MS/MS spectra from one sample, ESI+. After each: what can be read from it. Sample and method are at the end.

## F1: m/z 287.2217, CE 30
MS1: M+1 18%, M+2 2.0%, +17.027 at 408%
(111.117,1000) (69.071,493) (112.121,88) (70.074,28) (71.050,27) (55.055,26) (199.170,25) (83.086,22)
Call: C16H30O4, seen as [M+H]+; assigned to 2,2,4-Trimethyl-1,3-pentadienol diisobutyrate, CC(C)C(=O)OCC(C)(C)C(OC(=O)C(C)C)C(C)C. Class: Carboxylic acids and derivatives. Estimated probability 0.93. Eluted at 52.2 min.
Structure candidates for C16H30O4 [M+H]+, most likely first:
- 2,2,4-Trimethyl-1,3-pentadienol diisobutyrate, CC(C)C(=O)OCC(C)(C)C(OC(=O)C(C)C)C(C)C, p=93%
- something else, p=7%
Peak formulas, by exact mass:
- m/z 69.071 C5H9+
- m/z 111.117 C8H15+

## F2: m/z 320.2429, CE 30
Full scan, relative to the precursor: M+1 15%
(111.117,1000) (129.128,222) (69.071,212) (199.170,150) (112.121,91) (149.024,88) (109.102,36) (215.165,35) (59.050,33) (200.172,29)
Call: Ion C16H34NO5+, likely [M+NH4]+ of C16H30O5; structure open. Estimated probability 0.95. Eluted at 53.0 min.
Peak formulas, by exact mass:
- m/z 69.071 C5H9+
- m/z 111.117 C8H15+
- m/z 129.128 C8H17O+
- m/z 199.170 C12H23O2+

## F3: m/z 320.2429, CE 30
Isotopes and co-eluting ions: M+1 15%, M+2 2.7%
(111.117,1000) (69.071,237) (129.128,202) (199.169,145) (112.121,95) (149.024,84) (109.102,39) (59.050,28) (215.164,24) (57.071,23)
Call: Ion C16H34NO5+, likely [M+NH4]+ of C16H30O5; structure open. Estimated probability 0.96. Eluted at 52.1 min.
Peak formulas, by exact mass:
- m/z 69.071 C5H9+
- m/z 111.117 C8H15+
- m/z 129.128 C8H17O+
- m/z 199.169 C12H23O2+

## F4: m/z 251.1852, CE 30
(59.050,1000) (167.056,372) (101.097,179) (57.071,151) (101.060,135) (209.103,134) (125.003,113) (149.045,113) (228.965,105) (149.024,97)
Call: Ion C12H27O5+, likely [M+H]+ of C12H26O5; structure open. Estimated probability 0.93. Eluted at 52.8 min.
Peak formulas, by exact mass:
- m/z 57.071 C4H9+
- m/z 59.050 C3H7O+
- m/z 101.060 C5H9O2+
- m/z 101.097 C6H13O+

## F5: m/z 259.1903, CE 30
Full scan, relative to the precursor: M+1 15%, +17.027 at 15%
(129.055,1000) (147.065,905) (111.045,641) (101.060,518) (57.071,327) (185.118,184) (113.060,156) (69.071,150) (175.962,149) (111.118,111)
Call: Ion C14H27O4+, likely [M+H]+ of C14H26O4; structure open. Class: Fatty Acyls. Estimated probability 1.00. Eluted at 51.4 min.
Structure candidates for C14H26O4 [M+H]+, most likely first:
- Diisobutyl adipate, CC(C)COC(=O)CCCCC(=O)OCC(C)C, p=49%
- dibutyladipate, CCCCOC(=O)CCCCC(=O)OCCCC, p=13%
- something else, p=38%
Peak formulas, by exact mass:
- m/z 57.071 C4H9+
- m/z 69.071 C5H9+
- m/z 101.060 C5H9O2+
- m/z 111.045 C6H7O2+
- m/z 111.118 C8H15+
- m/z 113.060 C6H9O2+
- m/z 129.055 C6H9O3+
- m/z 147.065 C6H11O4+
- m/z 185.118 C10H17O3+ (C4H10O lost)

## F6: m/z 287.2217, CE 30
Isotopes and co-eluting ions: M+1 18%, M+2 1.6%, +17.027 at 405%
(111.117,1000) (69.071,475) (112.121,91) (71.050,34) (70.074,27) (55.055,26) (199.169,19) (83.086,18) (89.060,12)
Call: [M+H]+, C16H30O4, C(C)(C)C(=O)OC(C(C)C)C(C)(C)COC(=O)C(C)C, 2,2,4-Trimethyl-1,3-pentadienol diisobutyrate [level 2]. Belongs to Organic acids and derivatives > Carboxylic acids and derivatives. Eluted at 51.5 min.
Peak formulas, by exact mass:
- m/z 55.055 C4H7+
- m/z 69.071 C5H9+
- m/z 71.050 C4H7O+ (piece *C(=O)C(C)C)
- m/z 111.117 C8H15+

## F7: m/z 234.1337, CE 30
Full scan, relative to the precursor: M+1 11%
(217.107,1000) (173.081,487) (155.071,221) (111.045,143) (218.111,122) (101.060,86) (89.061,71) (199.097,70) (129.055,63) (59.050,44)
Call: Composition C10H20NO5+; not identified further. Estimated probability 1.00. Eluted at 52.6 min.
Peak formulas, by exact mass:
- m/z 59.050 C3H7O+
- m/z 89.061 C4H9O2+
- m/z 101.060 C5H9O2+
- m/z 111.045 C6H7O2+
- m/z 129.055 C6H9O3+
- m/z 155.071 C8H11O3+ (C2H9NO2 lost)
- m/z 173.081 C8H13O4+ (C2H7NO lost)
- m/z 199.097 C10H15O4+ (H2O + NH3 lost)
- m/z 217.107 C10H17O5+ (NH3 lost)

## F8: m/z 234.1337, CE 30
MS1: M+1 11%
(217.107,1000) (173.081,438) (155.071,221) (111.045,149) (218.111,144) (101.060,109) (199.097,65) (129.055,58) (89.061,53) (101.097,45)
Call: Composition C10H20NO5+; not identified further. Estimated probability 1.00. Eluted at 52.3 min.
Peak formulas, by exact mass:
- m/z 89.061 C4H9O2+
- m/z 101.060 C5H9O2+
- m/z 101.097 C6H13O+
- m/z 111.045 C6H7O2+
- m/z 129.055 C6H9O3+
- m/z 155.071 C8H11O3+ (C2H9NO2 lost)
- m/z 173.081 C8H13O4+ (C2H7NO lost)
- m/z 199.097 C10H15O4+ (H2O + NH3 lost)
- m/z 217.107 C10H17O5+ (NH3 lost)

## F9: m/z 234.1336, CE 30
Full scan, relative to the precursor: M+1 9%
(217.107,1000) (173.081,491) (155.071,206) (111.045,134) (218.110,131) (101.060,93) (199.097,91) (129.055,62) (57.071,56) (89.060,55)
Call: Composition C10H20NO5+; not identified further. Estimated probability 1.00. Eluted at 51.7 min.
Peak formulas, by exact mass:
- m/z 57.071 C4H9+
- m/z 89.060 C4H9O2+
- m/z 101.060 C5H9O2+
- m/z 111.045 C6H7O2+
- m/z 129.055 C6H9O3+
- m/z 155.071 C8H11O3+ (C2H9NO2 lost)
- m/z 173.081 C8H13O4+ (C2H7NO lost)
- m/z 199.097 C10H15O4+ (H2O + NH3 lost)
- m/z 217.107 C10H17O5+ (NH3 lost)

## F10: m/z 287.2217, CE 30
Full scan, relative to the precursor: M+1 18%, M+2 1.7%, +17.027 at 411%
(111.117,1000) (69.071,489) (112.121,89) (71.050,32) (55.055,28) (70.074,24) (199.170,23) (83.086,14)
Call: C16H30O4, seen as [M+H]+; assigned to 2,2,4-Trimethyl-1,3-pentadienol diisobutyrate, CC(C)C(=O)OCC(C)(C)C(OC(=O)C(C)C)C(C)C. Estimated probability 0.93. Eluted at 52.9 min.
Structure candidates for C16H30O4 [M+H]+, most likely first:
- 2,2,4-Trimethyl-1,3-pentadienol diisobutyrate, CC(C)C(=O)OCC(C)(C)C(OC(=O)C(C)C)C(C)C, p=93%
- something else, p=7%
Peak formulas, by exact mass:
- m/z 69.071 C5H9+
- m/z 111.117 C8H15+

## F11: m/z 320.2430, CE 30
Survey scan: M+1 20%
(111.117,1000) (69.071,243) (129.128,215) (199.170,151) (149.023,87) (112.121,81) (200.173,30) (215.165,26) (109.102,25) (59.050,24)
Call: Ion C16H34NO5+, likely [M+NH4]+ of C16H30O5; structure open. Estimated probability 0.96. Eluted at 52.4 min.
Peak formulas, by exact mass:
- m/z 69.071 C5H9+
- m/z 111.117 C8H15+
- m/z 129.128 C8H17O+
- m/z 199.170 C12H23O2+

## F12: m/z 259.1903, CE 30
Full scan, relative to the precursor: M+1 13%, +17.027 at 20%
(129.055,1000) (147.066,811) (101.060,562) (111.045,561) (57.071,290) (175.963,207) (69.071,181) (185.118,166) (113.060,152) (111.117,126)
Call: Ion C14H27O4+, likely [M+H]+ of C14H26O4; structure open. Class: Fatty Acyls. Estimated probability 0.99. Eluted at 52.8 min.
Structure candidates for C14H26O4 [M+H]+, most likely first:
- Diisobutyl adipate, CC(C)COC(=O)CCCCC(=O)OCC(C)C, p=49%
- dibutyladipate, CCCCOC(=O)CCCCC(=O)OCCCC, p=13%
- something else, p=38%
Peak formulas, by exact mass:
- m/z 57.071 C4H9+
- m/z 69.071 C5H9+
- m/z 101.060 C5H9O2+
- m/z 111.045 C6H7O2+
- m/z 111.117 C8H15+
- m/z 113.060 C6H9O2+
- m/z 129.055 C6H9O3+
- m/z 147.066 C6H11O4+
- m/z 185.118 C10H17O3+ (C4H10O lost)

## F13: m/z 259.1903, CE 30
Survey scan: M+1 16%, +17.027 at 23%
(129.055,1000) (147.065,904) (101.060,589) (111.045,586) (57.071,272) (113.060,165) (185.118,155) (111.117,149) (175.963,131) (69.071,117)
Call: Ion C14H27O4+, likely [M+H]+ of C14H26O4; structure open. Class: Fatty Acyls. Estimated probability 0.99. Eluted at 51.9 min.
Structure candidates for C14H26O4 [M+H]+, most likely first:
- Diisobutyl adipate, CC(C)COC(=O)CCCCC(=O)OCC(C)C, p=49%
- dibutyladipate, CCCCOC(=O)CCCCC(=O)OCCCC, p=13%
- something else, p=38%
Peak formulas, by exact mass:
- m/z 57.071 C4H9+
- m/z 69.071 C5H9+
- m/z 101.060 C5H9O2+
- m/z 111.045 C6H7O2+
- m/z 111.117 C8H15+
- m/z 113.060 C6H9O2+
- m/z 129.055 C6H9O3+
- m/z 147.065 C6H11O4+
- m/z 185.118 C10H17O3+ (C4H10O lost)

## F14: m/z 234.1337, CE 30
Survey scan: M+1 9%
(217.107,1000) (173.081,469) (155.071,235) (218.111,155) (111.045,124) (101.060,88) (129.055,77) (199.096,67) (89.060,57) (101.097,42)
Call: Composition C10H20NO5+; not identified further. Estimated probability 1.00. Eluted at 51.4 min.
Peak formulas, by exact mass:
- m/z 89.060 C4H9O2+
- m/z 101.060 C5H9O2+
- m/z 101.097 C6H13O+
- m/z 111.045 C6H7O2+
- m/z 129.055 C6H9O3+
- m/z 155.071 C8H11O3+ (C2H9NO2 lost)
- m/z 173.081 C8H13O4+ (C2H7NO lost)
- m/z 199.096 C10H15O4+ (H2O + NH3 lost)
- m/z 217.107 C10H17O5+ (NH3 lost)

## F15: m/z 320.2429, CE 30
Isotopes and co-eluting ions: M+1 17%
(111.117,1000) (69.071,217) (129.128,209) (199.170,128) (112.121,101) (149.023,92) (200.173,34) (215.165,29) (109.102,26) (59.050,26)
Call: Ion C16H34NO5+, likely [M+NH4]+ of C16H30O5; structure open. Estimated probability 0.96. Eluted at 51.6 min.
Peak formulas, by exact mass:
- m/z 69.071 C5H9+
- m/z 111.117 C8H15+
- m/z 129.128 C8H17O+
- m/z 199.170 C12H23O2+

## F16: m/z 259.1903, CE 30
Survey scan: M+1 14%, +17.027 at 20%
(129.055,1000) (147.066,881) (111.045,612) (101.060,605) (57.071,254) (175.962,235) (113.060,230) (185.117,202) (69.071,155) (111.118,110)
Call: Ion C14H27O4+, likely [M+H]+ of C14H26O4; structure open. Estimated probability 0.99. Eluted at 53.1 min.
Structure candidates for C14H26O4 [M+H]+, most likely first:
- Diisobutyl adipate, CC(C)COC(=O)CCCCC(=O)OCC(C)C, p=49%
- dibutyladipate, CCCCOC(=O)CCCCC(=O)OCCCC, p=13%
- something else, p=38%
Peak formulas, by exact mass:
- m/z 57.071 C4H9+
- m/z 69.071 C5H9+
- m/z 101.060 C5H9O2+
- m/z 111.045 C6H7O2+
- m/z 111.118 C8H15+
- m/z 113.060 C6H9O2+
- m/z 129.055 C6H9O3+
- m/z 147.066 C6H11O4+
- m/z 185.117 C10H17O3+ (C4H10O lost)

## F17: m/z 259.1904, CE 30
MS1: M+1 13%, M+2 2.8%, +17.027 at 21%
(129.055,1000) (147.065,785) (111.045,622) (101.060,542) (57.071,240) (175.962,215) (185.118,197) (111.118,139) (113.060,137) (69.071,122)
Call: Ion C14H27O4+, likely [M+H]+ of C14H26O4; structure open. Estimated probability 0.99. Eluted at 53.4 min.
Structure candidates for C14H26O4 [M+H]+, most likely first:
- Diisobutyl adipate, CC(C)COC(=O)CCCCC(=O)OCC(C)C, p=49%
- dibutyladipate, CCCCOC(=O)CCCCC(=O)OCCCC, p=13%
- something else, p=38%
Peak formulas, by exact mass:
- m/z 57.071 C4H9+
- m/z 69.071 C5H9+
- m/z 101.060 C5H9O2+
- m/z 111.045 C6H7O2+
- m/z 111.118 C8H15+
- m/z 113.060 C6H9O2+
- m/z 129.055 C6H9O3+
- m/z 147.065 C6H11O4+
- m/z 185.118 C10H17O3+ (C4H10O lost)

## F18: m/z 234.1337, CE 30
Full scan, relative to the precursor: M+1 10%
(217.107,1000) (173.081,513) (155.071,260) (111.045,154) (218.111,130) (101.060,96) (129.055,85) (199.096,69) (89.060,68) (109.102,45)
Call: Composition C10H20NO5+; not identified further. Estimated probability 1.00. Eluted at 53.2 min.
Peak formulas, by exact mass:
- m/z 89.060 C4H9O2+
- m/z 101.060 C5H9O2+
- m/z 109.102 C8H13+
- m/z 111.045 C6H7O2+
- m/z 129.055 C6H9O3+
- m/z 155.071 C8H11O3+ (C2H9NO2 lost)
- m/z 173.081 C8H13O4+ (C2H7NO lost)
- m/z 199.096 C10H15O4+ (H2O + NH3 lost)
- m/z 217.107 C10H17O5+ (NH3 lost)

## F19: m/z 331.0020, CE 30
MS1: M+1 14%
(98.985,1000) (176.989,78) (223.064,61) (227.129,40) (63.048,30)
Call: No confident match or formula. Eluted at 51.6 min.

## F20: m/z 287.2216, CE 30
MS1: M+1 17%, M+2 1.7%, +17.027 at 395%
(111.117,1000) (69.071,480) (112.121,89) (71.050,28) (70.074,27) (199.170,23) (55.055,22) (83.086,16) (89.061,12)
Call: Level 2: 2,2,4-Trimethyl-1,3-pentadienol diisobutyrate | C16H30O4 | [M+H]+ | O(C(=O)C(C)C)C(C(C)C)C(C)(C)COC(=O)C(C)C. Class: Organic acids and derivatives / Carboxylic acids and derivatives. Eluted at 51.9 min.
Peak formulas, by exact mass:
- m/z 55.055 C4H7+
- m/z 69.071 C5H9+
- m/z 71.050 C4H7O+ (piece *C(=O)C(C)C)
- m/z 111.117 C8H15+

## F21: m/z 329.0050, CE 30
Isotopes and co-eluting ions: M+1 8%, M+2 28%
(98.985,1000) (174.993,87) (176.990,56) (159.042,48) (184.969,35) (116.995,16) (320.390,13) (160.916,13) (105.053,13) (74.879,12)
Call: Unassigned. Eluted at 53.0 min.

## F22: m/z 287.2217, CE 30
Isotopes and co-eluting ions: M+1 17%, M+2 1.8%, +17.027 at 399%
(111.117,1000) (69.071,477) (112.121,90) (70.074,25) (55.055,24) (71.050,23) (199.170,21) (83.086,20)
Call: C16H30O4, seen as [M+H]+; assigned to 2,2,4-Trimethyl-1,3-pentadienol diisobutyrate, CC(C)C(=O)OCC(C)(C)C(OC(=O)C(C)C)C(C)C. Class: Carboxylic acids and derivatives. Estimated probability 0.93. Eluted at 52.4 min.
Structure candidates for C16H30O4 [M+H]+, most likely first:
- 2,2,4-Trimethyl-1,3-pentadienol diisobutyrate, CC(C)C(=O)OCC(C)(C)C(OC(=O)C(C)C)C(C)C, p=93%
- something else, p=7%
Peak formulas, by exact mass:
- m/z 69.071 C5H9+
- m/z 111.117 C8H15+

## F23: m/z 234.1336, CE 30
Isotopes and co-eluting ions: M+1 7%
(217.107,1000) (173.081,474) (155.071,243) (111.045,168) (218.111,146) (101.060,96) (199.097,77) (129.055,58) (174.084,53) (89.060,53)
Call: Composition C10H20NO5+; not identified further. Estimated probability 1.00. Eluted at 52.9 min.
Peak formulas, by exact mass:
- m/z 89.060 C4H9O2+
- m/z 101.060 C5H9O2+
- m/z 111.045 C6H7O2+
- m/z 129.055 C6H9O3+
- m/z 155.071 C8H11O3+ (C2H9NO2 lost)
- m/z 173.081 C8H13O4+ (C2H7NO lost)
- m/z 199.097 C10H15O4+ (H2O + NH3 lost)
- m/z 217.107 C10H17O5+ (NH3 lost)

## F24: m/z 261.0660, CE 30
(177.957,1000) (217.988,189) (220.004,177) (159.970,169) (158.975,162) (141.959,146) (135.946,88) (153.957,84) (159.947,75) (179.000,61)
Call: Unknown. Eluted at 53.0 min.

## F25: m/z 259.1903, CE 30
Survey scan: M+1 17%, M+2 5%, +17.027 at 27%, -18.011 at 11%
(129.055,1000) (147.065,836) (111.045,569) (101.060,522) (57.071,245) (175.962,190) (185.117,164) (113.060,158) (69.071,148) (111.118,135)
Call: Ion C14H27O4+, likely [M+H]+ of C14H26O4; structure open. Class: Fatty Acyls. Estimated probability 0.99. Eluted at 51.6 min.
Structure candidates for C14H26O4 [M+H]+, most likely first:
- Diisobutyl adipate, CC(C)COC(=O)CCCCC(=O)OCC(C)C, p=49%
- dibutyladipate, CCCCOC(=O)CCCCC(=O)OCCCC, p=13%
- something else, p=38%
Peak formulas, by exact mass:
- m/z 57.071 C4H9+
- m/z 69.071 C5H9+
- m/z 101.060 C5H9O2+
- m/z 111.045 C6H7O2+
- m/z 111.118 C8H15+
- m/z 113.060 C6H9O2+
- m/z 129.055 C6H9O3+
- m/z 147.065 C6H11O4+
- m/z 185.117 C10H17O3+ (C4H10O lost)

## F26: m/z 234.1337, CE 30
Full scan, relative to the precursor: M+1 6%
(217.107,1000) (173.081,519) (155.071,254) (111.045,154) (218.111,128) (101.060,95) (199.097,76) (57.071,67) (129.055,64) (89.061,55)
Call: Composition C10H20NO5+; not identified further. Estimated probability 1.00. Eluted at 52.0 min.
Peak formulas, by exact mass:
- m/z 57.071 C4H9+
- m/z 89.061 C4H9O2+
- m/z 101.060 C5H9O2+
- m/z 111.045 C6H7O2+
- m/z 129.055 C6H9O3+
- m/z 155.071 C8H11O3+ (C2H9NO2 lost)
- m/z 173.081 C8H13O4+ (C2H7NO lost)
- m/z 199.097 C10H15O4+ (H2O + NH3 lost)
- m/z 217.107 C10H17O5+ (NH3 lost)

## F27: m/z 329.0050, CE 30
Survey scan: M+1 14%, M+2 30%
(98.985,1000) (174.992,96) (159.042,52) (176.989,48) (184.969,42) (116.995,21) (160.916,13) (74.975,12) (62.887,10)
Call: No confident match or formula. Eluted at 52.7 min.

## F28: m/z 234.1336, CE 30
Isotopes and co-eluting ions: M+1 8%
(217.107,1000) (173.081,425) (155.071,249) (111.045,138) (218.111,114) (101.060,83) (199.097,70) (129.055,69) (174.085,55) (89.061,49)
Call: Composition C10H20NO5+; not identified further. Estimated probability 1.00. Eluted at 53.4 min.
Peak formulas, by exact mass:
- m/z 89.061 C4H9O2+
- m/z 101.060 C5H9O2+
- m/z 111.045 C6H7O2+
- m/z 129.055 C6H9O3+
- m/z 155.071 C8H11O3+ (C2H9NO2 lost)
- m/z 173.081 C8H13O4+ (C2H7NO lost)
- m/z 199.097 C10H15O4+ (H2O + NH3 lost)
- m/z 217.107 C10H17O5+ (NH3 lost)

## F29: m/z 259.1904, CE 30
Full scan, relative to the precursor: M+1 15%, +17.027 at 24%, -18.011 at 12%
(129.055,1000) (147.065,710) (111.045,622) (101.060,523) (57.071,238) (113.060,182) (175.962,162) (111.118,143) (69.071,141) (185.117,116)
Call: Ion C14H27O4+, likely [M+H]+ of C14H26O4; structure open. Class: Fatty Acyls. Estimated probability 0.99. Eluted at 52.2 min.
Structure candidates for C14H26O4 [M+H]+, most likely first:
- Diisobutyl adipate, CC(C)COC(=O)CCCCC(=O)OCC(C)C, p=49%
- dibutyladipate, CCCCOC(=O)CCCCC(=O)OCCCC, p=13%
- something else, p=38%
Peak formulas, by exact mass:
- m/z 57.071 C4H9+
- m/z 69.071 C5H9+
- m/z 101.060 C5H9O2+
- m/z 111.045 C6H7O2+
- m/z 111.118 C8H15+
- m/z 113.060 C6H9O2+
- m/z 129.055 C6H9O3+
- m/z 147.065 C6H11O4+
- m/z 185.117 C10H17O3+ (C4H10O lost)

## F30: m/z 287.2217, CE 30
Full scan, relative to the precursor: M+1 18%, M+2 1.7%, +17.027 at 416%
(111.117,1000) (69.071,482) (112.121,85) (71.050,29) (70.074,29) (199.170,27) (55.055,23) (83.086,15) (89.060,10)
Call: 2,2,4-Trimethyl-1,3-pentadienol diisobutyrate, C16H30O4, [M+H]+, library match (level 2). SMILES CC(C)C(=O)OCC(C)(C)C(OC(=O)C(C)C)C(C)C. Eluted at 53.3 min.
Peak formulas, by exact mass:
- m/z 55.055 C4H7+
- m/z 69.071 C5H9+
- m/z 71.050 C4H7O+ (piece *C(=O)C(C)C)
- m/z 111.117 C8H15+

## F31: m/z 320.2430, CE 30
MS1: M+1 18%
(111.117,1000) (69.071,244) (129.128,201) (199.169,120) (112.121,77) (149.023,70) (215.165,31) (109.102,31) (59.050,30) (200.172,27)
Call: Ion C16H34NO5+, likely [M+NH4]+ of C16H30O5; structure open. Estimated probability 0.96. Eluted at 52.7 min.
Peak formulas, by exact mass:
- m/z 69.071 C5H9+
- m/z 111.117 C8H15+
- m/z 129.128 C8H17O+
- m/z 199.169 C12H23O2+

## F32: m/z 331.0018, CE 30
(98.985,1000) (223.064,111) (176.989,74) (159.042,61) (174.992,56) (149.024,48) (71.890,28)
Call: Unassigned. Eluted at 53.0 min.

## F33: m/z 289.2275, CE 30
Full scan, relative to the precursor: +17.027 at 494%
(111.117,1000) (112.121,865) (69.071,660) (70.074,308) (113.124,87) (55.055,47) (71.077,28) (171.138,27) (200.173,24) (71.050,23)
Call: Unassigned. Eluted at 52.6 min.

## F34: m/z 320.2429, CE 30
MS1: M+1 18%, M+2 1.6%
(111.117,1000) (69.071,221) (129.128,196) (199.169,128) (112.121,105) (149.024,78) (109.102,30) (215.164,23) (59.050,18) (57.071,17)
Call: Ion C16H34NO5+, likely [M+NH4]+ of C16H30O5; structure open. Estimated probability 0.96. Eluted at 51.9 min.
Peak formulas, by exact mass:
- m/z 69.071 C5H9+
- m/z 111.117 C8H15+
- m/z 129.128 C8H17O+
- m/z 199.169 C12H23O2+

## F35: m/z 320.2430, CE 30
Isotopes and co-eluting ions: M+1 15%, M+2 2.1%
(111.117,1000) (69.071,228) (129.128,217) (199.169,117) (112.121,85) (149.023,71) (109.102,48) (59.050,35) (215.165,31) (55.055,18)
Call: Ion C16H34NO5+, likely [M+NH4]+ of C16H30O5; structure open. Estimated probability 0.96. Eluted at 53.3 min.
Peak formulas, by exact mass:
- m/z 69.071 C5H9+
- m/z 109.102 C8H13+
- m/z 111.117 C8H15+
- m/z 129.128 C8H17O+
- m/z 199.169 C12H23O2+

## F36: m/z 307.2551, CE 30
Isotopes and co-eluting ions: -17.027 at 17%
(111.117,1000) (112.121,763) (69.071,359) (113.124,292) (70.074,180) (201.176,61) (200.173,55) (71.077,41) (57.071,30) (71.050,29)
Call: Unknown. Eluted at 51.7 min.

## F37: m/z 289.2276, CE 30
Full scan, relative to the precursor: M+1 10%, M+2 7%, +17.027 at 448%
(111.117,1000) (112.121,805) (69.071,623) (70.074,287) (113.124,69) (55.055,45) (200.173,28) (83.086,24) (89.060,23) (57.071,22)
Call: Unassigned. Eluted at 51.6 min.

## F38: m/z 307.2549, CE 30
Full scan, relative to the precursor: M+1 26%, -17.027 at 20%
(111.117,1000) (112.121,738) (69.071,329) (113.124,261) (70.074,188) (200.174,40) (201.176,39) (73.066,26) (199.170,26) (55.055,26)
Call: Unassigned. Eluted at 52.2 min.

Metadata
Study organism: Reticulitermes speratus
Mass spectrometer: Q Exactive
Sample metadata: isolate: KF_MT552; organism: Reticulitermes speratus; tissue: King food
Accession: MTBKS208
